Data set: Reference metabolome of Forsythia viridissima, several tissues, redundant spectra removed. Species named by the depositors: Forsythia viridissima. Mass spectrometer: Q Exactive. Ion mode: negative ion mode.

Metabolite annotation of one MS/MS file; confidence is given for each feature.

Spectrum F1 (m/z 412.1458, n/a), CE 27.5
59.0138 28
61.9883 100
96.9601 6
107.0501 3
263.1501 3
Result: Level 4: C15H26NO12-.
Assigned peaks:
59.0138 C2H3O2-

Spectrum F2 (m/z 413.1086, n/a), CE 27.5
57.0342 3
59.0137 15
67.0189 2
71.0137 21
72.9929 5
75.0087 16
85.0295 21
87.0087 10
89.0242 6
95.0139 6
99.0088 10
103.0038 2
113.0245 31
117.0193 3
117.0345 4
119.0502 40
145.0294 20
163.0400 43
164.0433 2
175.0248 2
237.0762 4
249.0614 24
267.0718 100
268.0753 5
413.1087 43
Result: Ion formula C18H21O11-; adduct and structure open. Estimated probability 1.00.
Assigned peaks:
59.0137 C2H3O2-
71.0137 C3H3O2-
72.9929 C2HO3-
75.0087 C2H3O3-
85.0295 C4H5O2-
87.0087 C3H3O3-
89.0242 C3H5O3-
95.0139 C5H3O2-
99.0088 C4H3O3-
113.0245 C5H5O3-
119.0502 C8H7O-
145.0294 C9H5O2-
163.0400 C9H7O3-
249.0614 C9H13O8- (loss of C9H8O3)
267.0718 C9H15O9- (loss of C9H6O2)
413.1087 C18H21O11- precursor

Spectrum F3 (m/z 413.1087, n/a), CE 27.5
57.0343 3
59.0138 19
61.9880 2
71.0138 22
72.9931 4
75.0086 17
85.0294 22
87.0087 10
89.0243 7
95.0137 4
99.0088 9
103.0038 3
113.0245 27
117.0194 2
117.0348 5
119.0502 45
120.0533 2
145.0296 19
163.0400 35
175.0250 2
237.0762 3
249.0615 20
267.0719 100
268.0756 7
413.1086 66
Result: Ion formula C18H21O11-; adduct and structure open. Estimated probability 1.00.
Assigned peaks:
59.0138 C2H3O2-
71.0138 C3H3O2-
72.9931 C2HO3-
75.0086 C2H3O3-
85.0294 C4H5O2-
87.0087 C3H3O3-
89.0243 C3H5O3-
99.0088 C4H3O3-
113.0245 C5H5O3-
117.0348 C8H5O-
119.0502 C8H7O-
145.0296 C9H5O2-
163.0400 C9H7O3-
249.0615 C9H13O8- (loss of C9H8O3)
267.0719 C9H15O9- (loss of C9H6O2)
413.1086 C18H21O11- precursor

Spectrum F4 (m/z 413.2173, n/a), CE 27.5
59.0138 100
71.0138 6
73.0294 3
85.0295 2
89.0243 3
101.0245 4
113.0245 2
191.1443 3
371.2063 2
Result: Likely formula C21H34O8 ([M-H]-, ion C21H33O8-). Estimated probability 0.98.
Assigned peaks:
59.0138 C2H3O2-
71.0138 C3H3O2-
Chance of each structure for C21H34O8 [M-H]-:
0.10 CC(=O)OC1C(OC(C)CCC2C(C)=CC(=O)CC2(C)C)OC(CO)C(O)C1O (in silico)
0.90 not listed

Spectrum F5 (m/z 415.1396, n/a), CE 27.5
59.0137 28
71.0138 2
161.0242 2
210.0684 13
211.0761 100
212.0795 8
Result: Likely formula C22H24O8 ([M-H]-, ion C22H23O8-). Likely class: Stilbenes. Estimated probability 0.99.
Assigned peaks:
59.0137 C2H3O2-
210.0684 C14H10O2-•
211.0761 C14H11O2-

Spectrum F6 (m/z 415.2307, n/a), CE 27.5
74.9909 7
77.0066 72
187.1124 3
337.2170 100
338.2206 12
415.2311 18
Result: Ion formula C25H35O3S-; adduct and structure open. Estimated probability 0.92.
Assigned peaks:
74.9909 C2H3OS-
77.0066 C2H5OS-
337.2170 C23H29O2- (loss of C2H6OS)
415.2311 C25H35O3S- precursor

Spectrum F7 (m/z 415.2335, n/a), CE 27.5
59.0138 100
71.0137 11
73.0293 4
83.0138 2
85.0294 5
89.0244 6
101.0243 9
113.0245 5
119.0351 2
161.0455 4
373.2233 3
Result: Likely formula C21H36O8 ([M-H]-, ion C21H35O8-). Estimated probability 0.96.
Assigned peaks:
59.0138 C2H3O2-
71.0137 C3H3O2-
73.0293 C3H5O2-
85.0294 C4H5O2-
89.0244 C3H5O3-
101.0243 C4H5O3-
113.0245 C5H5O3-

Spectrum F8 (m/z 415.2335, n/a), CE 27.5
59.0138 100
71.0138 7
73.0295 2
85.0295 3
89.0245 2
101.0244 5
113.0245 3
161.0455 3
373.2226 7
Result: Ion formula C21H35O8-; adduct and structure open. Estimated probability 1.00.
Assigned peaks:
59.0138 C2H3O2-
71.0138 C3H3O2-
101.0244 C4H5O3-

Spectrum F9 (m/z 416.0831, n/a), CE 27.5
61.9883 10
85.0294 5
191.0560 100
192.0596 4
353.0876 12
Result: Likely formula C16H19NO12 ([M-H]-, ion C16H18NO12-). Estimated probability 0.73.
Assigned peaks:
85.0294 C4H5O2-
191.0560 C7H11O6-

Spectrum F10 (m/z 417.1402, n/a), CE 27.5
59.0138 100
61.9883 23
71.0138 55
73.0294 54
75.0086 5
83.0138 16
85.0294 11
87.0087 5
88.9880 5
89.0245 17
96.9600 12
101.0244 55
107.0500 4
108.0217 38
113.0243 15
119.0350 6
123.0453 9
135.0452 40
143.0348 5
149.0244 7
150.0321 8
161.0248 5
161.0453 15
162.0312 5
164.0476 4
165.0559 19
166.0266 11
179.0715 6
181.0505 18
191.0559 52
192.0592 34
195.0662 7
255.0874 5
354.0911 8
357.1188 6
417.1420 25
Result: Ion formula C18H25O11-; adduct and structure open. Estimated probability 0.97.
Assigned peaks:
59.0138 C2H3O2-
71.0138 C3H3O2-
73.0294 C3H5O2-
75.0086 C2H3O3-
83.0138 C4H3O2-
85.0294 C4H5O2-
87.0087 C3H3O3-
88.9880 C2HO4-
89.0245 C3H5O3-
101.0244 C4H5O3-
108.0217 C6H4O2-•
113.0243 C5H5O3-
119.0350 C4H7O4-
123.0453 C7H7O2-
135.0452 C8H7O2-
143.0348 C6H7O4-
149.0244 C8H5O3-
161.0248 C9H5O3-
161.0453 C6H9O5-
165.0559 C9H9O3-
166.0266 C8H6O4-•
179.0715 C10H11O3-
181.0505 C9H9O4-
191.0559 C7H11O6-
192.0592 C14H8O-•
195.0662 C10H11O4-
255.0874 C12H15O6- (loss of C6H10O5)
357.1188 C16H21O9- (loss of C2H4O2)
417.1420 C18H25O11- precursor

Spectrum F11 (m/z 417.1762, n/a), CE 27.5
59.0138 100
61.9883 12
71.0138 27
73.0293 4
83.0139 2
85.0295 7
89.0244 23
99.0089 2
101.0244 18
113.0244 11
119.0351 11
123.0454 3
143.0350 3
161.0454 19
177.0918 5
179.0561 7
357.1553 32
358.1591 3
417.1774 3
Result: Ion formula C19H29O10-; adduct and structure open. Estimated probability 1.00.
Assigned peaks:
59.0138 C2H3O2-
71.0138 C3H3O2-
85.0295 C4H5O2-
89.0244 C3H5O3-
101.0244 C4H5O3-
113.0244 C5H5O3-
119.0351 C4H7O4-
161.0454 C6H9O5-
177.0918 C11H13O2-
179.0561 C6H11O6-
357.1553 C17H25O8- (loss of C2H4O2)
417.1774 C19H29O10- precursor

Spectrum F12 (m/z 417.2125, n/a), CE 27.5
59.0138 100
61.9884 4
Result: No annotation.

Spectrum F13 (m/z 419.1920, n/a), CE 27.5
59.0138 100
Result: Ion formula C19H31O10-; adduct and structure open. Estimated probability 1.00.
Assigned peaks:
59.0138 C2H3O2-

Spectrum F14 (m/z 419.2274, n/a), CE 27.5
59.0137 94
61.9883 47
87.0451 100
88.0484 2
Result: Ion formula C20H35O9-; adduct and structure open. Estimated probability 0.97.
Assigned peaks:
59.0137 C2H3O2-
87.0451 C4H7O2-

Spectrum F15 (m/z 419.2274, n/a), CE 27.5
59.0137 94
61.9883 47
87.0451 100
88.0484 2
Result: Ion formula C20H35O9-; adduct and structure open. Estimated probability 0.97.
Assigned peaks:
59.0137 C2H3O2-
87.0451 C4H7O2-

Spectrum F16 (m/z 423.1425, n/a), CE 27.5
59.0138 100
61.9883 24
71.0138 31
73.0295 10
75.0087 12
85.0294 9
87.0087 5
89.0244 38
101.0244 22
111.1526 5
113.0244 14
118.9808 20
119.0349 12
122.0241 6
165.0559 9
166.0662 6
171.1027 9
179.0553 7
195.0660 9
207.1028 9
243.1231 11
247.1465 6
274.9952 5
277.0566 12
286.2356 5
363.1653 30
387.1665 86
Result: Ion formula C18H28ClO9-; adduct and structure open. Estimated probability 0.94.
Assigned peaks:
59.0138 C2H3O2-
71.0138 C3H3O2-
73.0295 C3H5O2-
75.0087 C2H3O3-
85.0294 C4H5O2-
87.0087 C3H3O3-
89.0244 C3H5O3-
101.0244 C4H5O3-
113.0244 C5H5O3-
119.0349 C4H7O4-
165.0559 C9H9O3-
171.1027 C9H15O3-
195.0660 C10H11O4-
207.1028 C12H15O3-
277.0566 C10H13O9- (loss of C8H15Cl)
387.1665 C18H27O9- (loss of HCl)

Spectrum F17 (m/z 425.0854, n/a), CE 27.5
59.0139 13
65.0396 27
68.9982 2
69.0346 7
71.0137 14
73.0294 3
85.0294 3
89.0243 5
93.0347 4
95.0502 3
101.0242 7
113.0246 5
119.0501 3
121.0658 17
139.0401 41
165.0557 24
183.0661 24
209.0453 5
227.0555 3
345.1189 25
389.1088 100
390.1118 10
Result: Level 3: C16H22O11 | [M+Cl]- | 8-Epi-kingsidic acid or isomer | O1C=C(C(=O)O)C2CC(=O)OC(C)C2C1OC1OC(CO)C(O)C(O)C1O.
Assigned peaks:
59.0139 C2H3O2-
68.9982 C3HO2-
69.0346 C4H5O-
71.0137 C3H3O2-
85.0294 C4H5O2-
89.0243 C3H5O3-
95.0502 C6H7O-
101.0242 C4H5O3-
113.0246 C5H5O3-
121.0658 C8H9O-
165.0557 C9H9O3-
183.0661 C9H11O4-
389.1088 C16H21O11- (loss of HCl)

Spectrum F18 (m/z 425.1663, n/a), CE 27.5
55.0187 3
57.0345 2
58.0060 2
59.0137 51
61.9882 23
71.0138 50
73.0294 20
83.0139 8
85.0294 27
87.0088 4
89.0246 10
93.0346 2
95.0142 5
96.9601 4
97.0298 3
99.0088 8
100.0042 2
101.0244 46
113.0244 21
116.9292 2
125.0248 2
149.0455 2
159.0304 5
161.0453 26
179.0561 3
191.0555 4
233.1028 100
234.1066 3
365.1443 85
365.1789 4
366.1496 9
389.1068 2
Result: Ion formula C17H29O12-; adduct and structure open. Estimated probability 0.99.
Assigned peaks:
59.0137 C2H3O2-
71.0138 C3H3O2-
73.0294 C3H5O2-
83.0139 C4H3O2-
85.0294 C4H5O2-
87.0088 C3H3O3-
89.0246 C3H5O3-
95.0142 C5H3O2-
99.0088 C4H3O3-
101.0244 C4H5O3-
113.0244 C5H5O3-
159.0304 C6H7O5-
161.0453 C6H9O5-
233.1028 C10H17O6- (loss of C7H12O6)
